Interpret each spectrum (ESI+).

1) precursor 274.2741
strong (>30%): 274.274 [precursor]
weak (<5%): 88.076 [C4H10NO+] 106.087 [C4H12NO2+] 107.967 212.237 [C14H30N+ (loss of C2H6O2)] 256.263 [C16H34NO+ (loss of H2O)]
What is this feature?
Likely formula C16H35NO2 ([M+H]+, ion C16H36NO2+). (p = 0.82). Eluted at 21.5 min. Energy setting: 30.
Chance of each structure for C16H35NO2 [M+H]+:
  Lauryldiethanolamine, CCCCCCCCCCCCN(CCO)CCO 32%
  something else 68%

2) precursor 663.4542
strong (>30%): 439.203 [C26H32O4P+] 495.266 [C30H40O4P+]
medium (5-30%): 383.141 [C22H24O4P+] 551.329 [C34H48O4P+]
weak (<5%): 57.071
Annotation?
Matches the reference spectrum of Tris(2,4-di-tert-butylphenyl)phosphate. Formula C42H63O4P, ion [M+H]+, structure CC(C)(C)c1ccc(OP(=O)(Oc2ccc(C(C)(C)C)cc2C(C)(C)C)Oc2ccc(C(C)(C)C)cc2C(C)(C)C)c(C(C)(C)C)c1. Belongs to Organic phosphoric acids and derivatives. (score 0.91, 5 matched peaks). Eluted at 21.5 min. Energy setting: 30.

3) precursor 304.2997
strong (>30%): 304.300 [precursor]
medium (5-30%): 58.066 [C3H8N+] 91.055 [C7H7+] 212.237 [C14H30N+ (loss of C7H8)]
Which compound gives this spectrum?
[M]+ of C21H38N: Benzododecinium, CCCCCCCCCCCC[N+](C)(C)Cc1ccccc1, or an isomer much like it. Class: Benzene and substituted derivatives. (p = 0.95). Eluted at 21.5 min. Energy setting: 30.
Chance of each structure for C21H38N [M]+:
  Benzododecinium, CCCCCCCCCCCC[N+](C)(C)Cc1ccccc1 48%
  something else 52%

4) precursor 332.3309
strong (>30%): 332.331 [precursor]
medium (5-30%): 58.066 [C3H8N+] 91.055 [C7H7+] 240.269 [C16H34N+ (loss of C7H8)]
weak (<5%): 107.967 127.849
Best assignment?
[M]+ of C23H42N: Benzyl-dimethyl-tetradecylammonium, CCCCCCCCCCCCCC[N+](C)(C)Cc1ccccc1, or an isomer much like it. Class: Benzene and substituted derivatives. (p = 0.96). Eluted at 21.5 min. Energy setting: 30.
Chance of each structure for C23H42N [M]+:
  Benzyl-dimethyl-tetradecylammonium, CCCCCCCCCCCCCC[N+](C)(C)Cc1ccccc1 96%
  something else 4%

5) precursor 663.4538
strong (>30%): 439.203 [C26H32O4P+] 495.266 [C30H40O4P+]
medium (5-30%): 383.141 [C22H24O4P+] 551.328 [C34H48O4P+]
weak (<5%): 57.071
Identity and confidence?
Putatively Tris(2,4-di-tert-butylphenyl)phosphate (C42H63O4P, [M+H]+): CC(C)(C)c1ccc(OP(=O)(Oc2ccc(C(C)(C)C)cc2C(C)(C)C)Oc2ccc(C(C)(C)C)cc2C(C)(C)C)c(C(C)(C)C)c1. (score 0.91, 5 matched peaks). Eluted at 21.6 min. Energy setting: 30.

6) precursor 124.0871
strong (>30%): 124.087 [precursor]
medium (5-30%): 83.061 [C4H7N2+ (loss of C2H3N)]
weak (<5%): 80.050 [C5H6N+ (loss of CH4N2)] 81.053 96.045 97.048 107.061 [C6H7N2+ (loss of NH3)] 107.086 110.960 121.112
Identity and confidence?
The ion is C6H10N3+. Class: Diazines. (p = 1.00). Eluted at 21.6 min. Energy setting: 30.

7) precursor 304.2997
strong (>30%): 304.300 [precursor]
medium (5-30%): 58.066 [C3H8N+] 91.055 [C7H7+] 212.237 [C14H30N+ (loss of C7H8)]
What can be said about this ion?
[M]+ of C21H38N: Benzododecinium, CCCCCCCCCCCC[N+](C)(C)Cc1ccccc1, or an isomer much like it. Class: Benzene and substituted derivatives. (p = 0.95). Eluted at 21.6 min. Energy setting: 30.
Chance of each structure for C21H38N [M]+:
  Benzododecinium, CCCCCCCCCCCC[N+](C)(C)Cc1ccccc1 48%
  something else 52%

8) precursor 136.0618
strong (>30%): 136.062 [precursor]
weak (<5%): 94.040 [C4H4N3+ (loss of CH2N2)] 119.035 [C5H3N4+ (loss of NH3)]
Which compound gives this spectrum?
The ion is C5H6N5+. (p = 1.00). Eluted at 21.6 min. Energy setting: 30.

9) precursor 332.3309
strong (>30%): 332.331 [precursor]
medium (5-30%): 58.066 [C3H8N+] 91.055 [C7H7+] 240.269 [C16H34N+ (loss of C7H8)]
weak (<5%): 107.967
Best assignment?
The ion is C23H42N+. Class: Benzene and substituted derivatives. (p = 1.00). Eluted at 21.6 min. Energy setting: 30.

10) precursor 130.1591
strong (>30%): 130.159 [precursor]
medium (5-30%): 57.071 [C4H9+ (loss of C4H11N)] 74.097 [C4H12N+ (loss of C4H8)] 84.081
weak (<5%): 53.003 56.990 74.095 83.007 84.045 112.113
Which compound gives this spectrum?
The ion is C8H20N+. (p = 0.99). Eluted at 21.6 min. Energy setting: 30.

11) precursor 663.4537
strong (>30%): 439.203 [C26H32O4P+] 495.266 [C30H40O4P+]
medium (5-30%): 383.141 [C22H24O4P+] 551.328 [C34H48O4P+]
weak (<5%): 57.071
What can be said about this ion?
[M+H]+ of Tris(2,4-di-tert-butylphenyl)phosphate (C42H63O4P); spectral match. c1cc(OP(=O)(Oc2ccc(C(C)(C)C)cc2C(C)(C)C)Oc2ccc(C(C)(C)C)cc2C(C)(C)C)c(C(C)(C)C)cc1C(C)(C)C. Compound class: Organic acids and derivatives / Organic phosphoric acids and derivatives. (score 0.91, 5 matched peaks). Eluted at 21.6 min. Energy setting: 30.

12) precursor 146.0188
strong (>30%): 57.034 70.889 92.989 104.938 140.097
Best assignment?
Unassigned. Eluted at 21.6 min. Energy setting: 30.

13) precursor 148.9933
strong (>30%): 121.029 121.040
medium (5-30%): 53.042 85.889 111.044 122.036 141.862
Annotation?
Unassigned. Eluted at 21.6 min. Energy setting: 30.

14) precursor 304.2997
strong (>30%): 304.300 [precursor]
medium (5-30%): 58.066 [C3H8N+] 91.055 [C7H7+] 212.237 [C14H30N+ (loss of C7H8)]
Best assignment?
[M]+ of C21H38N: Benzododecinium, CCCCCCCCCCCC[N+](C)(C)Cc1ccccc1, or an isomer much like it. Class: Benzene and substituted derivatives. (p = 0.95). Eluted at 21.6 min. Energy setting: 30.
Chance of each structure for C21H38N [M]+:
  Benzododecinium, CCCCCCCCCCCC[N+](C)(C)Cc1ccccc1 48%
  something else 52%

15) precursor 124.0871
strong (>30%): 124.087 [precursor]
medium (5-30%): 83.061 [C4H7N2+ (loss of C2H3N)]
weak (<5%): 80.050 [C5H6N+ (loss of CH4N2)] 81.053 96.045 107.061 [C6H7N2+ (loss of NH3)] 112.040
Annotation?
The ion is C6H10N3+. (p = 1.00). Eluted at 21.6 min. Energy setting: 30.

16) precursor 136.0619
strong (>30%): 136.062 [precursor]
weak (<5%): 94.041 [C4H4N3+ (loss of CH2N2)] 119.036 [C5H3N4+ (loss of NH3)]
What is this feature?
The ion is C5H6N5+. (p = 1.00). Eluted at 21.7 min. Energy setting: 30.

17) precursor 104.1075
strong (>30%): 104.107 [precursor]
medium (5-30%): 58.066 [C3H8N+ dimethyliminium] 60.082 [C3H10N+ protonated trimethylamine]
weak (<5%): 59.074 85.889
What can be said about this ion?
Best structure, with high confidence: Choline, C[N+](C)(C)CCO (C5H14NO, [M]+). Class: Organonitrogen compounds. (p = 0.93). Eluted at 21.7 min. Energy setting: 30.
Chance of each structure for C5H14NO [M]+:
  Choline, C[N+](C)(C)CCO 93%
  something else 7%

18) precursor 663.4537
strong (>30%): 439.203 [C26H32O4P+] 495.266 [C30H40O4P+]
medium (5-30%): 383.141 [C22H24O4P+] 551.329 [C34H48O4P+]
weak (<5%): 57.071
What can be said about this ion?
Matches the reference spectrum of Tris(2,4-di-tert-butylphenyl)phosphate. Formula C42H63O4P, ion [M+H]+, structure O(c1ccc(C(C)(C)C)cc1C(C)(C)C)P(=O)(Oc1ccc(C(C)(C)C)cc1C(C)(C)C)Oc1ccc(C(C)(C)C)cc1C(C)(C)C. Compound class: Organic phosphoric acids and derivatives. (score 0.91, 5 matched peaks). Eluted at 21.7 min. Energy setting: 30.

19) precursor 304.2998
strong (>30%): 304.300 [precursor]
medium (5-30%): 58.066 [C3H8N+] 91.055 [C7H7+] 212.237 [C14H30N+ (loss of C7H8)]
What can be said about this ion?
[M]+ of C21H38N: Benzododecinium, CCCCCCCCCCCC[N+](C)(C)Cc1ccccc1, or an isomer much like it. (p = 0.95). Eluted at 21.7 min. Energy setting: 30.
Chance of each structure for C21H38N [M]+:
  Benzododecinium, CCCCCCCCCCCC[N+](C)(C)Cc1ccccc1 48%
  something else 52%

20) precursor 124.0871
strong (>30%): 124.087 [precursor]
medium (5-30%): 83.061 [C4H7N2+ (loss of C2H3N)]
weak (<5%): 80.050 [C5H6N+ (loss of CH4N2)] 81.053 82.066 [C5H8N+ (loss of CH2N2)] 95.050 96.045 97.048 107.061 [C6H7N2+ (loss of NH3)] 116.029
What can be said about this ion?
The ion is C6H10N3+. Class: Diazines. (p = 1.00). Eluted at 21.7 min. Energy setting: 30.

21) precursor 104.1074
strong (>30%): 104.107 [precursor]
medium (5-30%): 58.066 [C3H8N+ dimethyliminium] 60.082 [C3H10N+ protonated trimethylamine]
weak (<5%): 59.074
Which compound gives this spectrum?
Best structure, with high confidence: Choline, C[N+](C)(C)CCO (C5H14NO, [M]+). Class: Organonitrogen compounds. (p = 0.93). Eluted at 21.7 min. Energy setting: 30.
Chance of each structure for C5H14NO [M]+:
  Choline, C[N+](C)(C)CCO 93%
  something else 7%

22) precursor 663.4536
strong (>30%): 439.203 [C26H32O4P+] 495.266 [C30H40O4P+]
medium (5-30%): 383.141 [C22H24O4P+] 551.328 [C34H48O4P+]
weak (<5%): 57.071
What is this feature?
Level 2: Tris(2,4-di-tert-butylphenyl)phosphate | C42H63O4P | [M+H]+ | CC(C)(C)c1ccc(OP(=O)(Oc2ccc(C(C)(C)C)cc2C(C)(C)C)Oc2ccc(C(C)(C)C)cc2C(C)(C)C)c(C(C)(C)C)c1. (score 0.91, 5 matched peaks). Eluted at 21.7 min. Energy setting: 30.

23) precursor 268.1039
strong (>30%): 136.062 [C5H6N5+]
weak (<5%): 104.993 268.104 [precursor]
Best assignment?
The ion is C10H14N5O4+. (p = 0.92). Eluted at 21.7 min. Energy setting: 30.
Chance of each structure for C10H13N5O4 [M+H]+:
  2-(hydroxymethyl)-5-(2-imino-1H-purin-9-yl)oxolane-3,4-diol, N=c1nc2c(c[nH]1)ncn2C1OC(CO)C(O)C1O 16%
  Adenosine, Nc1ncnc2c1ncn2C1OC(CO)C(O)C1O 8%
  2-(6-aminopurin-9-yl)oxane-3,4,5-triol, Nc1ncnc2c1ncn2C1OCC(O)C(O)C1O 8%
  Nc1nncc2c1ncn2C1OC(CO)C(O)C1O 5%
  something else 63%

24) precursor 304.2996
strong (>30%): 304.300 [precursor]
medium (5-30%): 58.066 [C3H8N+] 91.055 [C7H7+] 212.237 [C14H30N+ (loss of C7H8)]
Annotation?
[M]+ of C21H38N: Benzododecinium, CCCCCCCCCCCC[N+](C)(C)Cc1ccccc1, or an isomer much like it. Class: Benzene and substituted derivatives. (p = 0.95). Eluted at 21.8 min. Energy setting: 30.
Chance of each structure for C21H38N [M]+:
  Benzododecinium, CCCCCCCCCCCC[N+](C)(C)Cc1ccccc1 48%
  something else 52%

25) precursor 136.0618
strong (>30%): 136.062 [precursor]
weak (<5%): 94.040 [C4H4N3+ (loss of CH2N2)] 119.035 [C5H3N4+ (loss of NH3)]
What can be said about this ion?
The ion is C5H6N5+. (p = 1.00). Eluted at 21.8 min. Energy setting: 30.

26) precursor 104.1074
strong (>30%): 104.107 [precursor]
medium (5-30%): 58.066 [C3H8N+ dimethyliminium] 60.082 [C3H10N+ protonated trimethylamine]
weak (<5%): 59.074
What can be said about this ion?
Best structure, with high confidence: Choline, C[N+](C)(C)CCO (C5H14NO, [M]+). (p = 0.93). Eluted at 21.8 min. Energy setting: 30.
Chance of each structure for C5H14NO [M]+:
  Choline, C[N+](C)(C)CCO 93%
  something else 7%

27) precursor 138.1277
strong (>30%): 120.048 121.101 [C9H13+ (loss of NH3)] 138.128 [precursor]
medium (5-30%): 93.070 [C7H9+ (loss of C2H7N)] 96.081 [C6H10N+ (loss of C3H6)] 96.996 120.011
weak (<5%): 78.985 81.071 [C6H9+ (loss of C3H7N)] 96.012
What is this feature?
The ion is C9H16N+. (p = 0.97). Eluted at 21.8 min. Energy setting: 30.

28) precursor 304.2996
strong (>30%): 304.300 [precursor]
medium (5-30%): 58.066 [C3H8N+] 91.055 [C7H7+] 212.237 [C14H30N+ (loss of C7H8)]
Identity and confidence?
[M]+ of C21H38N: Benzododecinium, CCCCCCCCCCCC[N+](C)(C)Cc1ccccc1, or an isomer much like it. Class: Benzene and substituted derivatives. (p = 0.95). Eluted at 21.8 min. Energy setting: 30.
Chance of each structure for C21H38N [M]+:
  Benzododecinium, CCCCCCCCCCCC[N+](C)(C)Cc1ccccc1 48%
  something else 52%

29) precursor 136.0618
strong (>30%): 136.062 [precursor]
weak (<5%): 94.040 [C4H4N3+ (loss of CH2N2)] 119.035 [C5H3N4+ (loss of NH3)]
Annotation?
The ion is C5H6N5+. (p = 1.00). Eluted at 21.8 min. Energy setting: 30.

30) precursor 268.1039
strong (>30%): 136.062 [C5H6N5+]
weak (<5%): 104.993 268.105 [precursor]
Annotation?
The ion is C10H14N5O4+. (p = 0.91). Eluted at 21.9 min. Energy setting: 30.
Chance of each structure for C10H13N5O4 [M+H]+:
  2-(hydroxymethyl)-5-(2-imino-1H-purin-9-yl)oxolane-3,4-diol, N=c1nc2c(c[nH]1)ncn2C1OC(CO)C(O)C1O 11%
  Nc1nncc2c1ncn2C1OC(CO)C(O)C1O 5%
  2-(6-aminopurin-9-yl)oxane-3,4,5-triol, Nc1ncnc2c1ncn2C1OCC(O)C(O)C1O 4%
  Adenosine, Nc1ncnc2c1ncn2C1OC(CO)C(O)C1O 3%
  something else 77%

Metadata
Organism: Mus musculus
Mass spectrometer: Thermo Q Exactive HF-X Orbitrap
Treatment: fed (control)
Genotype: wild type
Extract: acetonitrile/methanol/water 4/4/2
Method: HILIC positive mode
Material: Liver
This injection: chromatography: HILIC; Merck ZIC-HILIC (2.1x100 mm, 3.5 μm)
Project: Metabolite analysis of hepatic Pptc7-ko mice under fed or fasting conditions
